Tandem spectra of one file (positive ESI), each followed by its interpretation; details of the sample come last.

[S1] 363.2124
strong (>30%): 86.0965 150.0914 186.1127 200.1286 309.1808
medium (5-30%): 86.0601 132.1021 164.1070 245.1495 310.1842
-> Likely formula C16H30N2O7 ([M+H]+, ion C16H31N2O7+). (p = 0.84). Observed at 68 s.
Peak formulas, by exact mass: 309.1808 C16H25N2O4+ loss of 3 H2O; 245.1495 C11H21N2O4+; 200.1286 C10H18NO3+; 186.1127 C9H16NO3+; 164.1070 C10H14NO+; 150.0914 C9H12NO+; 132.1021 C6H14NO2+; 86.0965 C5H12N+; 86.0601 C4H8NO+

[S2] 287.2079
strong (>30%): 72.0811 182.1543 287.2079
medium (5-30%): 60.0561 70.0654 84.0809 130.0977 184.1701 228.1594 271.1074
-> Best ion formula, uncertain: C13H27N4O3+. (p = 0.65). Observed at 69 s.
Peak formulas, by exact mass: 287.2079 C13H27N4O3+ precursor; 228.1594 C12H22NO3+ loss of CH5N3; 184.1701 C11H22NO+; 182.1543 C11H20NO+; 130.0977 C5H12N3O+; 84.0809 C5H10N+; 72.0811 C4H10N+; 70.0654 C4H8N+

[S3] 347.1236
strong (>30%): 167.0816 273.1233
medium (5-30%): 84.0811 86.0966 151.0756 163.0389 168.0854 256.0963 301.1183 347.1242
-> Likely formula C17H18N2O6 ([M+H]+, ion C17H19N2O6+). (p = 0.92). Observed at 69 s.
Peak formulas, by exact mass: 347.1242 C17H19N2O6+ precursor; 301.1183 C16H17N2O4+ loss of CH2O2; 273.1233 C15H17N2O3+ loss of C2H2O3; 256.0963 C15H14NO3+ loss of C2H5NO3; 167.0816 C8H11N2O2+; 163.0389 C9H7O3+; 151.0756 C9H11O2+; 86.0966 C5H12N+; 84.0811 C5H10N+

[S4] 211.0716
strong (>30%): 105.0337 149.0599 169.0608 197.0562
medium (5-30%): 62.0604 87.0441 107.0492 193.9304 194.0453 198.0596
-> Likely formula C9H10N2O4 ([M+H]+, ion C9H11N2O4+). (p = 0.80). Observed at 72 s.
Peak formulas, by exact mass: 197.0562 C8H9N2O4+ loss of CH2; 194.0453 C9H8NO4+ loss of NH3; 169.0608 C7H9N2O3+ loss of C2H2O; 107.0492 C7H7O+; 105.0337 C7H5O+; 87.0441 C4H7O2+

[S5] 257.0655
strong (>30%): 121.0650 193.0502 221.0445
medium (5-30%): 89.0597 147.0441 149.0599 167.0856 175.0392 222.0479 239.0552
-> Level 4: C11H12O7 | [M+H]+. Observed at 73 s.
Peak formulas, by exact mass: 239.0552 C11H11O6+ loss of H2O; 221.0445 C11H9O5+ loss of 2 H2O; 193.0502 C10H9O4+ loss of CH2O2 + H2O; 175.0392 C10H7O3+ loss of CH6O4; 149.0599 C9H9O2+; 147.0441 C9H7O2+; 121.0650 C8H9O+; 89.0597 C4H9O2+

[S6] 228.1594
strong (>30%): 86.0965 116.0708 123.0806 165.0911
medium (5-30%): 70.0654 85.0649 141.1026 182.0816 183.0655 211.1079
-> Ion formula C12H22NO3+; adduct and structure open. (p = 1.00). Observed at 83 s.
Peak formulas, by exact mass: 165.0911 C10H13O2+ loss of C2H9NO; 123.0806 C8H11O+; 85.0649 C5H9O+

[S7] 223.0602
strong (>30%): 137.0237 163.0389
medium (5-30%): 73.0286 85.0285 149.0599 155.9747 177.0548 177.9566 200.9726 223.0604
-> Ion formula C11H11O5+; adduct and structure open. (p = 0.99). Observed at 85 s.
Peak formulas, by exact mass: 223.0604 C11H11O5+ precursor; 177.0548 C10H9O3+ loss of CH2O2; 163.0389 C9H7O3+ loss of C2H4O2; 149.0599 C9H9O2+ loss of C2H2O3; 137.0237 C7H5O3+ loss of C4H6O2; 85.0285 C4H5O2+; 73.0286 C3H5O2+

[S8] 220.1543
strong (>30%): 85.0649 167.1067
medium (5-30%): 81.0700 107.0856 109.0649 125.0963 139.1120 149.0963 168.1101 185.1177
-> Likely formula C10H18O4 ([M+NH4]+, ion C10H22NO4+). (p = 0.98). Observed at 89 s.
Peak formulas, by exact mass: 185.1177 C10H17O3+ loss of H2O + NH3; 167.1067 C10H15O2+ loss of 2 H2O + NH3; 149.0963 C10H13O+ loss of H9NO3; 139.1120 C9H15O+ loss of CH7NO3; 125.0963 C8H13O+ loss of C2H9NO3; 109.0649 C7H9O+; 107.0856 C8H11+; 85.0649 C5H9O+; 81.0700 C6H9+

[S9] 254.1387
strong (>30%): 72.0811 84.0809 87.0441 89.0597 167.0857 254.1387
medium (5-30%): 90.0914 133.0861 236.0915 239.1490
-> Best ion formula, uncertain: C13H20NO4+. (p = 0.81). Observed at 91 s.
Peak formulas, by exact mass: 254.1387 C13H20NO4+ precursor; 133.0861 C6H13O3+; 90.0914 C4H12NO+; 89.0597 C4H9O2+; 87.0441 C4H7O2+; 84.0809 C5H10N+; 72.0811 C4H10N+

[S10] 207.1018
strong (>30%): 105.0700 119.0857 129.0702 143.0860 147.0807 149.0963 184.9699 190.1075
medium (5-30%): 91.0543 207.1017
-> Ion formula C12H15O3+; adduct and structure open. (p = 0.99). Observed at 93 s.
Peak formulas, by exact mass: 207.1017 C12H15O3+ precursor; 149.0963 C10H13O+ loss of C2H2O2; 147.0807 C10H11O+ loss of C2H4O2; 143.0860 C11H11+ loss of CH2O2 + H2O; 129.0702 C10H9+ loss of C2H6O3; 119.0857 C9H11+ loss of C3H4O3; 105.0700 C8H9+; 91.0543 C7H7+

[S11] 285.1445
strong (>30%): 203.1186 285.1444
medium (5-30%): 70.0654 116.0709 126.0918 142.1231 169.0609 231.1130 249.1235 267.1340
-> Likely formula C13H20N2O5 ([M+H]+, ion C13H21N2O5+). (p = 0.84). Observed at 96 s.
Peak formulas, by exact mass: 285.1444 C13H21N2O5+ precursor; 267.1340 C13H19N2O4+ loss of H2O; 249.1235 C13H17N2O3+ loss of 2 H2O; 231.1130 C13H15N2O2+ loss of 3 H2O; 203.1186 C12H15N2O+ loss of CH6O4; 169.0609 C7H9N2O3+; 142.1231 C8H16NO+; 126.0918 C7H12NO+; 116.0709 C5H10NO2+; 70.0654 C4H8N+

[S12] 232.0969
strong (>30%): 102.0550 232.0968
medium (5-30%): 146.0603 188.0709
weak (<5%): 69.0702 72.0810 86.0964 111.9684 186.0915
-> Ion formula C13H14NO3+; adduct and structure open. (p = 0.93). Observed at 102 s.
Peak formulas, by exact mass: 232.0968 C13H14NO3+ precursor; 188.0709 C11H10NO2+ loss of C2H4O; 186.0915 C12H12NO+ loss of CH2O2; 146.0603 C9H8NO+ loss of C4H6O2; 102.0550 C4H8NO2+; 69.0702 C5H9+

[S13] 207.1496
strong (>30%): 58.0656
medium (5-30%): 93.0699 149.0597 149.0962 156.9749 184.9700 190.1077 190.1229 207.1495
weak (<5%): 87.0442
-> Likely formula C12H18N2O ([M+H]+, ion C12H19N2O+). (p = 0.98). Observed at 103 s.
Peak formulas, by exact mass: 207.1495 C12H19N2O+ precursor; 190.1229 C12H16NO+ loss of NH3; 149.0962 C10H13O+ loss of C2H6N2; 93.0699 C7H9+; 58.0656 C3H8N+

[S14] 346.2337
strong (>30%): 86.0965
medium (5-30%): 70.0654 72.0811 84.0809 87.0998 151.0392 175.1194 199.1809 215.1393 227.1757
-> Likely formula C16H31N3O5 ([M+H]+, ion C16H32N3O5+). (p = 0.96). Observed at 107 s.
Peak formulas, by exact mass: 227.1757 C12H23N2O2+; 215.1393 C10H19N2O3+; 199.1809 C11H23N2O+; 151.0392 C8H7O3+; 86.0965 C5H12N+; 84.0809 C5H10N+; 72.0811 C4H10N+; 70.0654 C4H8N+

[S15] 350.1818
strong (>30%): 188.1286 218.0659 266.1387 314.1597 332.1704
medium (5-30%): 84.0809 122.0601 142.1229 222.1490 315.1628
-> Likely formula C15H27NO8 ([M+H]+, ion C15H28NO8+). (p = 0.99). Observed at 114 s.
Peak formulas, by exact mass: 332.1704 C15H26NO7+ loss of H2O; 314.1597 C15H24NO6+ loss of 2 H2O; 266.1387 C14H20NO4+ loss of CH8O4; 222.1490 C13H20NO2+; 218.0659 C8H12NO6+; 188.1286 C9H18NO3+; 142.1229 C8H16NO+; 122.0601 C7H8NO+; 84.0809 C5H10N+

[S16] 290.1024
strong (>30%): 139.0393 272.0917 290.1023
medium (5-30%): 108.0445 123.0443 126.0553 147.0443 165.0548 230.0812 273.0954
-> Ion formula C15H16NO5+; adduct and structure open. (p = 0.99). Observed at 117 s.
Peak formulas, by exact mass: 290.1023 C15H16NO5+ precursor; 272.0917 C15H14NO4+ loss of H2O; 230.0812 C13H12NO3+ loss of C2H4O2; 165.0548 C9H9O3+; 147.0443 C9H7O2+; 139.0393 C7H7O3+; 126.0553 C6H8NO2+; 123.0443 C7H7O2+; 108.0445 C6H6NO+

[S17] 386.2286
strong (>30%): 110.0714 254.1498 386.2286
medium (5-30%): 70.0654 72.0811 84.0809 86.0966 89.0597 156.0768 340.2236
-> Best ion formula, uncertain: C18H32N3O6+. (p = 0.87). Observed at 117 s.
Peak formulas, by exact mass: 386.2286 C18H32N3O6+ precursor; 340.2236 C17H30N3O4+ loss of CH2O2; 254.1498 C12H20N3O3+; 156.0768 C6H10N3O2+; 110.0714 C5H8N3+; 89.0597 C4H9O2+; 86.0966 C5H12N+; 84.0809 C5H10N+; 72.0811 C4H10N+; 70.0654 C4H8N+

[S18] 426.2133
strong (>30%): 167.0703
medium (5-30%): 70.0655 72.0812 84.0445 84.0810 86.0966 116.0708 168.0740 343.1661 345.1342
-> Ion formula C21H32NO8+; adduct and structure open. (p = 0.99). Observed at 117 s.
Peak formulas, by exact mass: 345.1342 C19H21O6+ loss of C2H11NO2; 167.0703 C9H11O3+

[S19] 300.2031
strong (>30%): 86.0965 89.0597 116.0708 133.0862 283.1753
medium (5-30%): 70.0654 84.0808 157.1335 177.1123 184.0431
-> Ion formula C12H30NO7+; adduct and structure open. (p = 1.00). Observed at 118 s.
Peak formulas, by exact mass: 283.1753 C12H27O7+ loss of NH3; 133.0862 C6H13O3+; 89.0597 C4H9O2+

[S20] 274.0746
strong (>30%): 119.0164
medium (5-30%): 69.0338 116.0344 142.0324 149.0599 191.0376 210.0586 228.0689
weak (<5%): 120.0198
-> Best ion formula, uncertain: C11H16NO5S+. (p = 0.83). Observed at 121 s.
Peak formulas, by exact mass: 228.0689 C10H14NO3S+ loss of CH2O2; 210.0586 C10H12NO2S+ loss of CH2O2 + H2O; 191.0376 C7H11O4S+ loss of C4H5NO; 149.0599 C9H9O2+; 142.0324 C6H8NOS+; 119.0164 C4H7O2S+; 116.0344 C4H6NO3+; 69.0338 C4H5O+

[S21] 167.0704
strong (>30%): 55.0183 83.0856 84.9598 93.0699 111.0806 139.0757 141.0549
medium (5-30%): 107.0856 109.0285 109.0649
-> Ion formula C9H11O3+; adduct and structure open. (p = 1.00). Observed at 124 s.
Peak formulas, by exact mass: 141.0549 C7H9O3+ loss of C2H2; 139.0757 C8H11O2+ loss of CO; 111.0806 C7H11O+ loss of C2O2; 109.0649 C7H9O+ loss of C2H2O2; 109.0285 C6H5O2+ loss of C3H6O; 93.0699 C7H9+ loss of C2H2O3; 83.0856 C6H11+ loss of C3O3; 55.0183 C3H3O+

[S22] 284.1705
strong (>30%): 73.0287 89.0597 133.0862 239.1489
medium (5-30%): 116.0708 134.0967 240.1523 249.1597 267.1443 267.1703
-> Ion formula C11H26NO7+; adduct and structure open. Likely class: Carboxylic acids and derivatives. (p = 0.96). Observed at 127 s.
Peak formulas, by exact mass: 267.1443 C11H23O7+ loss of NH3; 239.1489 C10H23O6+ loss of CH3NO; 133.0862 C6H13O3+; 89.0597 C4H9O2+; 73.0287 C3H5O2+

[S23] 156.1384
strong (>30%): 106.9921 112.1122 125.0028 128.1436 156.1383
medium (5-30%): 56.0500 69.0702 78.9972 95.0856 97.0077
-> Ion formula C9H18NO+; adduct and structure open. (p = 0.97). Observed at 127 s.
Peak formulas, by exact mass: 156.1383 C9H18NO+ precursor; 128.1436 C8H18N+ loss of CO; 112.1122 C7H14N+ loss of C2H4O; 95.0856 C7H11+ loss of C2H7NO; 69.0702 C5H9+ loss of C4H9NO; 56.0500 C3H6N+

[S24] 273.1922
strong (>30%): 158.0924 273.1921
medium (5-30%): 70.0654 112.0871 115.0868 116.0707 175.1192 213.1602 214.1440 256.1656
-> Tentative: Arg-C6:0 (C12H24N4O3, [M+H]+), CCCCCC(=O)NC(CCCN=C(N)N)C(=O)O, or a close isomer. Observed at 131 s.
Peak formulas, by exact mass: 273.1921 C12H25N4O3+ precursor; 256.1656 C12H22N3O3+ loss of NH3; 214.1440 C11H20NO3+ loss of CH5N3; 213.1602 C11H21N2O2+ loss of CH4N2O; 175.1192 C6H15N4O2+ loss of C6H10O; 158.0924 C6H12N3O2+; 116.0707 C5H10NO2+; 115.0868 C5H11N2O+; 112.0871 C5H10N3+; 70.0654 C4H8N+

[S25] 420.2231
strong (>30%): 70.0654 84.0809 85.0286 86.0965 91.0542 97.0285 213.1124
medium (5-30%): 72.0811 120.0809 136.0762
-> Ion formula C19H34NO9+; adduct and structure open. (p = 0.93). Observed at 131 s.
Peak formulas, by exact mass: 213.1124 C11H17O4+; 97.0285 C5H5O2+; 91.0542 C7H7+; 85.0286 C4H5O2+

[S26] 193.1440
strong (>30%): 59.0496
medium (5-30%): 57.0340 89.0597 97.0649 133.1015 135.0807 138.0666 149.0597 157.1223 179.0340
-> Likely formula C9H20O4 ([M+H]+, ion C9H21O4+). (p = 0.90). Observed at 131 s.
Peak formulas, by exact mass: 157.1223 C9H17O2+ loss of 2 H2O; 97.0649 C6H9O+ loss of C3H12O3; 89.0597 C4H9O2+; 59.0496 C3H7O+; 57.0340 C3H5O+

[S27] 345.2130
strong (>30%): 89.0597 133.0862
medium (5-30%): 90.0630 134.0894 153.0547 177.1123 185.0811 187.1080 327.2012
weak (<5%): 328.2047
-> Likely formula C15H28N4O5 ([M+H]+, ion C15H29N4O5+). (p = 0.92). Observed at 132 s.
Peak formulas, by exact mass: 187.1080 C8H15N2O3+; 185.0811 C9H13O4+; 177.1123 C8H17O4+; 153.0547 C8H9O3+; 133.0862 C6H13O3+; 89.0597 C4H9O2+

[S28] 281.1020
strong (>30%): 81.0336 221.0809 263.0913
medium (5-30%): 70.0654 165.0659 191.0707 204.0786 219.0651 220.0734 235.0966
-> The ion is best explained as C14H17O6+. Observed at 132 s.
Peak formulas, by exact mass: 263.0913 C14H15O5+ loss of H2O; 235.0966 C13H15O4+ loss of CH2O2; 221.0809 C12H13O4+ loss of C2H4O2; 220.0734 C12H12O4+•; 219.0651 C12H11O4+ loss of C2H6O2; 204.0786 C12H12O3+•; 191.0707 C11H11O3+ loss of C3H6O3; 81.0336 C5H5O+

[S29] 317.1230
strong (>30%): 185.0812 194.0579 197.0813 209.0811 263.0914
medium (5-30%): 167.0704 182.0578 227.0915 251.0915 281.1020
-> Level 4: C14H20O8 | [M+H]+. Observed at 134 s.
Peak formulas, by exact mass: 281.1020 C14H17O6+ loss of 2 H2O; 263.0914 C14H15O5+ loss of 3 H2O; 251.0915 C13H15O5+ loss of CH6O3; 227.0915 C11H15O5+ loss of C3H6O3; 209.0811 C11H13O4+; 197.0813 C10H13O4+; 194.0579 C10H10O4+•; 185.0812 C9H13O4+; 182.0578 C9H10O4+•; 167.0704 C9H11O3+

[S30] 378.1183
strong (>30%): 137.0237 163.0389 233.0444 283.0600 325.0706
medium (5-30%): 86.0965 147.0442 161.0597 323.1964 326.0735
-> Ion formula C18H20NO8+; adduct and structure open. (p = 0.99). Observed at 137 s.
Peak formulas, by exact mass: 325.0706 C18H13O6+ loss of 2 H2O + NH3; 283.0600 C16H11O5+ loss of C2H9NO3; 233.0444 C12H9O5+; 163.0389 C9H7O3+; 161.0597 C10H9O2+; 147.0442 C9H7O2+; 137.0237 C7H5O3+

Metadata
Sample origin: Homo sapiens
MS platform: Q Exactive
Study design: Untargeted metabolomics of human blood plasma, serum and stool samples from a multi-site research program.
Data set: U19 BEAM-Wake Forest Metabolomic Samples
Tags: Serum, Plasma, Fecal
